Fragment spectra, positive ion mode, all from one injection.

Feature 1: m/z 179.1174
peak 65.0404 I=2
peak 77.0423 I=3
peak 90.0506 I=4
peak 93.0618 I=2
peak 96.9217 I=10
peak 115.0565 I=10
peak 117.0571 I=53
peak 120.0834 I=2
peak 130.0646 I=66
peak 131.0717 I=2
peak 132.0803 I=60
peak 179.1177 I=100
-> The ion is C10H15N2O+. Likely class: Pyridines and derivatives. (p = 1.00). RT = 0.4 min.
Fragment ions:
- 179.1177 precursor
- 132.0803 C9H10N+ (CH5NO lost)
- 130.0646 C9H8N+ (CH7NO lost)
- 117.0571 C8H7N+•

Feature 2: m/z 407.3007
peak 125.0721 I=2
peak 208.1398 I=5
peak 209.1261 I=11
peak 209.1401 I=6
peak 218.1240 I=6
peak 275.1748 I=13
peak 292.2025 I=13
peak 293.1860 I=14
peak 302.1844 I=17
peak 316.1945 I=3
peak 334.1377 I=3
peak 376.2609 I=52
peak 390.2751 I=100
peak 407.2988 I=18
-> Likely formula C22H35N3O3 ([M+NH4]+, ion C22H39N4O3+). (p = 0.73). RT = 0.7 min.
Fragment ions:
- 407.2988 precursor
- 390.2751 C22H36N3O3+ (NH3 lost)
- 376.2609 C21H34N3O3+ (CH5N lost)
- 293.1860 C16H25N2O3+ (C6H14N2 lost)
- 292.2025 C16H26N3O2+ (C6H13NO lost)
- 275.1748 C16H23N2O2+ (C6H16N2O lost)
- 209.1401 C10H17N4O+ (C12H22O2 lost)

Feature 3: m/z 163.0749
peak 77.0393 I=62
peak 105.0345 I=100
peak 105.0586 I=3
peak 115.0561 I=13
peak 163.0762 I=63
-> The ion is C10H11O2+. (p = 1.00). RT = 1.0 min.
Possible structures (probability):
- 32% Allyl benzoate, C=CCOC(=O)c1ccccc1 as [M+H]+
- 7% Benzoylacetone, CC(=O)CC(=O)c1ccccc1 as [M+H]+
- 4% cyclopropyl benzoate, O=C(OC1CC1)c1ccccc1 as [M+H]+
- 3% 3-hydroxypropyl benzoate, O=C(OCCCO)c1ccccc1 as [M+H-H2O]+
- 3% 2-hydroxypropyl benzoate, CC(O)COC(=O)c1ccccc1 as [M+H-H2O]+
- 51% none of these
Fragment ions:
- 163.0762 precursor
- 105.0345 C7H5O+ (C3H6O lost)
- 77.0393 C6H5+ (C4H6O2 lost)

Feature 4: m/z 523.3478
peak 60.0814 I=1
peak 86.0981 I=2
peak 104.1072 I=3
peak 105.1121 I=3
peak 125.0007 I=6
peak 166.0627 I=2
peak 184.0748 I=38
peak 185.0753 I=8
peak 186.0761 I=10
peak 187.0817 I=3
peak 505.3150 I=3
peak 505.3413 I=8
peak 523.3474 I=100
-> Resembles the [M+H]+ spectrum of LPC 18:1 (m/z 522.3554); the precursor differs by +N -CH. 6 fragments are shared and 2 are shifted. Ion C25H52N2O7P+, neutral C25H51N2O7P. The formula is firmer than the structure. RT = 1.3 min.
Fragment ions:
- 523.3474 precursor
- 505.3413 C25H50N2O6P+ (H2O lost)
- 186.0761 C8H12NO4+
- 184.0748 C12H10NO+
- 125.0007 C2H6O4P+
- 104.1072 C5H14NO+

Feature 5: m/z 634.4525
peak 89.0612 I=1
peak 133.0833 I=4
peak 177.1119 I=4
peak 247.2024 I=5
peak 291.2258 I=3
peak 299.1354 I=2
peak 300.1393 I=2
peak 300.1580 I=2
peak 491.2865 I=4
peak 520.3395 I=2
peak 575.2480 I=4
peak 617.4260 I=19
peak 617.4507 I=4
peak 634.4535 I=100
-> The ion is C33H64NO10+. Likely class: Phenol ethers. (p = 1.00). RT = 1.4 min.
Fragment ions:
- 634.4535 precursor
- 617.4260 C33H61O10+ (NH3 lost)
- 491.2865 C24H43O10+ (C9H21N lost)
- 300.1580 C18H22NO3+
- 299.1354 C11H23O9+
- 177.1119 C8H17O4+

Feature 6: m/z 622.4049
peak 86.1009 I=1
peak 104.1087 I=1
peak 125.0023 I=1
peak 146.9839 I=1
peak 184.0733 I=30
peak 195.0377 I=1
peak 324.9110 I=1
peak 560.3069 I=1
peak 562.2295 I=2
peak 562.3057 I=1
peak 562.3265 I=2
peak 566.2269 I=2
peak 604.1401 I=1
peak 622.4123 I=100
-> Likely formula C31H61NO9P ([M]+, ion C31H61NO9P+). Likely class: Glycerophospholipids. (p = 0.92). RT = 1.9 min.
Fragment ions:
- 622.4123 precursor
- 184.0733 C5H15NO4P+
- 146.9839 C4H4O4P+

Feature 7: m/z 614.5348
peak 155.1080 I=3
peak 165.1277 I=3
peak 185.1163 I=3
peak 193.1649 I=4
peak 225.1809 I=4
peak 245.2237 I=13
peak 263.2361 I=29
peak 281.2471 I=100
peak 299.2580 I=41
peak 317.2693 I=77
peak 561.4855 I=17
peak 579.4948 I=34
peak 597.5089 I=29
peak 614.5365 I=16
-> Likely formula C36H68O6 ([M+NH4]+, ion C36H72NO6+). (p = 0.90). RT = 3.0 min.
Fragment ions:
- 614.5365 precursor
- 597.5089 C36H69O6+ (NH3 lost)
- 561.4855 C36H65O4+ (2 H2O + NH3 lost)
- 317.2693 C18H37O4+
- 299.2580 C18H35O3+
- 281.2471 C18H33O2+
- 263.2361 C18H31O+

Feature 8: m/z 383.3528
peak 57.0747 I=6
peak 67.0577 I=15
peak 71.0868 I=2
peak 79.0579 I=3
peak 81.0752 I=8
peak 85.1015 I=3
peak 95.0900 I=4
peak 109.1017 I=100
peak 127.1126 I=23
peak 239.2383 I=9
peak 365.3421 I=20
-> The ion is C24H47O3+. (p = 1.00). RT = 3.6 min.
Fragment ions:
- 365.3421 C24H45O2+ (H2O lost)
- 239.2383 C16H31O+ (C8H16O2 lost)
- 127.1126 C8H15O+
- 109.1017 C8H13+

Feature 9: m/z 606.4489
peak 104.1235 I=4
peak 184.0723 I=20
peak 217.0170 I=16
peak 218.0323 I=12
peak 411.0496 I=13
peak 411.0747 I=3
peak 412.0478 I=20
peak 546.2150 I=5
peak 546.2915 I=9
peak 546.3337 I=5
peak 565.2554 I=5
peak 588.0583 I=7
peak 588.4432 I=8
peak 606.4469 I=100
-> [M+H]+ of LPC 24:1, C32H64NO7P (rule-based lipid annotation). RT = 4.3 min.
Fragment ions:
- 606.4469 precursor
- 184.0723 C9H12O4+•

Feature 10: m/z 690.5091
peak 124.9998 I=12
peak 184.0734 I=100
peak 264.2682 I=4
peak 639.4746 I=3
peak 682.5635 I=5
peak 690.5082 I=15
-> phosphatidylcholine; PC 29:1; C37H72NO8P; [M+H]+. RT = 5.1 min.
Fragment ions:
- 690.5082 precursor
- 264.2682 C18H34N+
- 184.0734 C5H15NO4P+
- 124.9998 C2H6O4P+

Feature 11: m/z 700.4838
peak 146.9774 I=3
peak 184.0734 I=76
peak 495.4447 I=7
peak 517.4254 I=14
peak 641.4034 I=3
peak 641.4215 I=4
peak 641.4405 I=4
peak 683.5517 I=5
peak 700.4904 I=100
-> The ion is C36H72NNaO8P+. Likely class: Glycerophospholipids. (p = 0.99). RT = 5.2 min

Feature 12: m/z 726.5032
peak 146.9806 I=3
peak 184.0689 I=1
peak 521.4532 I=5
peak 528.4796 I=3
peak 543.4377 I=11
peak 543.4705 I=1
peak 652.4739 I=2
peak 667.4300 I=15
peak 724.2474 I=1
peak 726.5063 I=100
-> [M+Na]+ of PC 30:1, C38H74NO8P. (p = 0.96). RT = 5.4 min.
Fragment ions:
- 726.5063 precursor
- 667.4300 C35H65NaO8P+ (C3H9N lost)
- 543.4377 C33H60NaO4+ (C5H14NO4P lost)
- 528.4796 C35H62NO2+ (C3H12NaO6P lost)
- 521.4532 C31H62NaO4+

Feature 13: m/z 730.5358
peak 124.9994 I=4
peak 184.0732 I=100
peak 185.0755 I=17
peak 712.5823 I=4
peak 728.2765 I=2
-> phosphatidylcholine; PC 32:2; C40H76NO8P; [M+H]+. Sum composition; the individual chains are not resolved. RT = 6.0 min.
Fragment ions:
- 184.0732 C5H15NO4P+

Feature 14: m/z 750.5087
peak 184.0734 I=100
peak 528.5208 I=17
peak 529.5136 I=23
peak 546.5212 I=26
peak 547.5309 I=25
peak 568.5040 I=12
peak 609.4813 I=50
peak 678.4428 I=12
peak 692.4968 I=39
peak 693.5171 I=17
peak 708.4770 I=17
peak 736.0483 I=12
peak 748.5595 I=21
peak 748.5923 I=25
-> Fragments are those of a phosphatidylcholine. Mass fits PC 34:6, C42H72NO8P, as [M+H]+. Sum composition; the individual chains are not resolved. RT = 6.0 min.
Fragment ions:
- 708.4770 C40H69O8P+•
- 678.4428 C42H63O5P+•
- 184.0734 C5H15NO4P+

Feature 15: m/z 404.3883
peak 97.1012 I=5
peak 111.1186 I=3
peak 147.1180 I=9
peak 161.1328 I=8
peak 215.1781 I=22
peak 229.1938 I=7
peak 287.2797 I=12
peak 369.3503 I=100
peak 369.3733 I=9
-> The ion is C27H50NO+. Likely class: Steroids and steroid derivatives. (p = 0.96). RT = 6.0 min.
Fragment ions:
- 369.3503 C27H45+ (H2O + NH3 lost)
- 161.1328 C12H17+
- 97.1012 C7H13+

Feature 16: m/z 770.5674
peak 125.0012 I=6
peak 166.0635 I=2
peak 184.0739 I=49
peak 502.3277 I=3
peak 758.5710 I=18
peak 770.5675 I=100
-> The ion is C43H81NO8P+. Likely class: Glycerophospholipids. (p = 0.93). RT = 6.2 min.
Fragment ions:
- 770.5675 precursor
- 502.3277 C26H49NO6P+
- 184.0739 C5H15NO4P+
- 166.0635 C5H13NO3P+

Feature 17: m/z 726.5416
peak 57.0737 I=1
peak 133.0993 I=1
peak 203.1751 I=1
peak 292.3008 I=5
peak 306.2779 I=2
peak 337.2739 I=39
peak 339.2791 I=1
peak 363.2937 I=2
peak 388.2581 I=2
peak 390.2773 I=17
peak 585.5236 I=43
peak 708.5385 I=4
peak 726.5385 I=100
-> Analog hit: PE O-34:3 | [M+H]+ | delta +26.0157 | +C2H2. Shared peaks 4, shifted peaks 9. Likely C41H76NO7P, observed as [M+H]+. The scaffold is a hypothesis. RT = 6.8 min.
Fragment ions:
- 726.5385 precursor
- 585.5236 C39H69O3+ (C2H8NO4P lost)
- 337.2739 C21H37O3+
- 306.2779 C20H36NO+
- 292.3008 C20H38N+

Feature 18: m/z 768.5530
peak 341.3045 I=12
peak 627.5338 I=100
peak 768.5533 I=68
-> The ion is C43H79NO8P+. Likely class: Glycerophospholipids. (p = 0.99). RT = 7.0 min.
Fragment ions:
- 768.5533 precursor
- 627.5338 C41H71O4+ (C2H8NO4P lost)
- 341.3045 C21H41O3+

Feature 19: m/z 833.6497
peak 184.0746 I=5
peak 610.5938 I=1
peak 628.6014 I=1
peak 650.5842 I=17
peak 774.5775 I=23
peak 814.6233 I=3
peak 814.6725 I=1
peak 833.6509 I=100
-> Likely formula C47H91N2O6P ([M+Na]+, ion C47H91N2NaO6P+). Likely class: Sphingolipids. (p = 0.94). RT = 7.3 min.
Fragment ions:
- 833.6509 precursor
- 774.5775 C44H82NNaO6P+ (C3H9N lost)
- 184.0746 C5H15NO4P+

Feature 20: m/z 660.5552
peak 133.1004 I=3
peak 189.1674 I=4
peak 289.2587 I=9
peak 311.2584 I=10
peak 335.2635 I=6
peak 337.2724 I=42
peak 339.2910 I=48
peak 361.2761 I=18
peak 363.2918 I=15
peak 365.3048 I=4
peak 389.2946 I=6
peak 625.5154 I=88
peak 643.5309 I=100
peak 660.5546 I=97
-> Lipid: DG 38:5 (C41H70O5, [M+NH4]+). RT = 7.5 min.
Fragment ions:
- 660.5546 precursor
- 643.5309 C41H71O5+ (NH3 lost)
- 365.3048 C23H41O3+
- 339.2910 C21H39O3+
- 337.2724 C21H37O3+
- 311.2584 C19H35O3+

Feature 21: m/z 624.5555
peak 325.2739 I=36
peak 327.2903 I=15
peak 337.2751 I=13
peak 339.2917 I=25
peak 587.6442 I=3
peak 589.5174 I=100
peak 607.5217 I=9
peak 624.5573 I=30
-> The ion is C38H74NO5+. Likely class: Glycerolipids. (p = 1.00). RT = 7.8 min.
Fragment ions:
- 624.5573 precursor
- 589.5174 C38H69O4+ (H2O + NH3 lost)
- 337.2751 C21H37O3+
- 327.2903 C20H39O3+
- 325.2739 C20H37O3+

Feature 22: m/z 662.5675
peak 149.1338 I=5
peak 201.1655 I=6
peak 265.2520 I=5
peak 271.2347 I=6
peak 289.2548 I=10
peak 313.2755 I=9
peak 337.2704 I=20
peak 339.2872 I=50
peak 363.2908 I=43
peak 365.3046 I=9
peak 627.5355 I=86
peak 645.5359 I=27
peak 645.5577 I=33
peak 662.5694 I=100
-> The ion is C41H76NO5+. Likely class: Glycerolipids. (p = 0.99). RT = 7.9 min.
Fragment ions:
- 662.5694 precursor
- 627.5355 C41H71O4+ (H2O + NH3 lost)
- 365.3046 C23H41O3+
- 363.2908 C23H39O3+
- 313.2755 C19H37O3+
- 265.2520 C18H33O+

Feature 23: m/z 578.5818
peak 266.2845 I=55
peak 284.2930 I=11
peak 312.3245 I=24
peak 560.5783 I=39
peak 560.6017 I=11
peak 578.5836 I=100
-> The ion is C38H76NO2+. (p = 1.00). RT = 8.1 min.
Possible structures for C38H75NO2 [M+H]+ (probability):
- 30% N-[(E,2S,3R)-3-hydroxyoctadec-4-en-2-yl]icosanamide, CCCCCCCCCCCCCC=CC(O)C(C)NC(=O)CCCCCCCCCCCCCCCCCCC
- 5% N-[(E,2R)-1-hydroxyoctadec-4-en-2-yl]icosanamide, CCCCCCCCCCCCCC=CCC(CO)NC(=O)CCCCCCCCCCCCCCCCCCC
- 65% none of these
Fragment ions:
- 578.5836 precursor
- 560.5783 C38H74NO+ (H2O lost)
- 266.2845 C18H36N+

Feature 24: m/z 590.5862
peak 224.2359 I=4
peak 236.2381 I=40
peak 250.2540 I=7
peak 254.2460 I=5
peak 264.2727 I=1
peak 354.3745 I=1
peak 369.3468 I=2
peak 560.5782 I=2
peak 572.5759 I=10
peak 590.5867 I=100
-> The ion is C39H76NO2+. Likely class: Sphingolipids. (p = 0.99). RT = 8.3 min.
Fragment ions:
- 590.5867 precursor
- 572.5759 C39H74NO+ (H2O lost)
- 560.5782 C38H74NO+ (CH2O lost)
- 250.2540 C17H32N+
- 236.2381 C16H30N+

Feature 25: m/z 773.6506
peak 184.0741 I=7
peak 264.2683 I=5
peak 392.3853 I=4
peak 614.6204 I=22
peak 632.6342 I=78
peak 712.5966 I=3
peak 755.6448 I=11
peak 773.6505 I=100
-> The ion is C44H90N2O6P+. Likely class: Organic phosphoric acids and derivatives. (p = 1.00). RT = 8.3 min.
Fragment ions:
- 773.6505 precursor
- 755.6448 C44H88N2O5P+ (H2O lost)
- 632.6342 C42H82NO2+ (C2H8NO4P lost)
- 264.2683 C18H34N+
- 184.0741 C5H15NO4P+

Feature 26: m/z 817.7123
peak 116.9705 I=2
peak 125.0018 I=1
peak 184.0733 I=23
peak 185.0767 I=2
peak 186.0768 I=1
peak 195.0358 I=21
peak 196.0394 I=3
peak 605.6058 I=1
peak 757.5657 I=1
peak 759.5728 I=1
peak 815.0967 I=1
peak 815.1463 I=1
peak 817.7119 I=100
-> sphingomyelin; SM 42:0;O2; C47H97N2O6P; [M+H]+. Sum composition; the individual chains are not resolved. RT = 8.4 min.
Fragment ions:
- 817.7119 precursor
- 184.0733 C5H15NO4P+

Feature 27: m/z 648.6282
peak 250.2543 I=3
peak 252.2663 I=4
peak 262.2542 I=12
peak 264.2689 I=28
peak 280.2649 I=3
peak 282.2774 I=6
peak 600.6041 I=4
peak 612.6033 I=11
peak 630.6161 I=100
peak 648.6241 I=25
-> Likely formula C42H81NO3 ([M+H]+, ion C42H82NO3+). Likely class: Sphingolipids. (p = 0.98). RT = 8.5 min.
Fragment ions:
- 648.6241 precursor
- 630.6161 C42H80NO2+ (H2O lost)
- 264.2689 C18H34N+
- 262.2542 C18H32N+

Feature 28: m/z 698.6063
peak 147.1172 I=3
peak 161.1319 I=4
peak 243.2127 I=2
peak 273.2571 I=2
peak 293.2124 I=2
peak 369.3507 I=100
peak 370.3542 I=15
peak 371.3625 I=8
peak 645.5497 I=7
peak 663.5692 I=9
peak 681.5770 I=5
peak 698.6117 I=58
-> Likely formula C45H76O4 ([M+NH4]+, ion C45H80NO4+). (p = 0.92). RT = 8.8 min.
Fragment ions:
- 698.6117 precursor
- 663.5692 C45H75O3+ (H2O + NH3 lost)
- 369.3507 C27H45+

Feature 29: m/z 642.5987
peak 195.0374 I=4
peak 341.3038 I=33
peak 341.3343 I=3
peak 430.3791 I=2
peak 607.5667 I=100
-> Lipid: DG 18:0_18:0 (C39H76O5, [M+NH4]+). RT = 8.9 min.
Fragment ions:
- 607.5667 C39H75O4+ (H2O + NH3 lost)
- 341.3038 C21H41O3+

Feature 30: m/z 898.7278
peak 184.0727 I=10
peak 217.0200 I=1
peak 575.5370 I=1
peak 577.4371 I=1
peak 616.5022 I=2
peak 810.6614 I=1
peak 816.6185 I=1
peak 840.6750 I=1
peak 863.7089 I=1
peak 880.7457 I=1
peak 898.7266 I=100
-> Lipid: PC 44:2 (C52H100NO8P, [M+H]+). RT = 8.9 min.
Fragment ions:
- 898.7266 precursor
- 575.5370 C38H71O3+
- 184.0727 C5H15NO4P+

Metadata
Organism: Homo sapiens
Sample metadata: method: QTOF positive mode; material: plasma
Title: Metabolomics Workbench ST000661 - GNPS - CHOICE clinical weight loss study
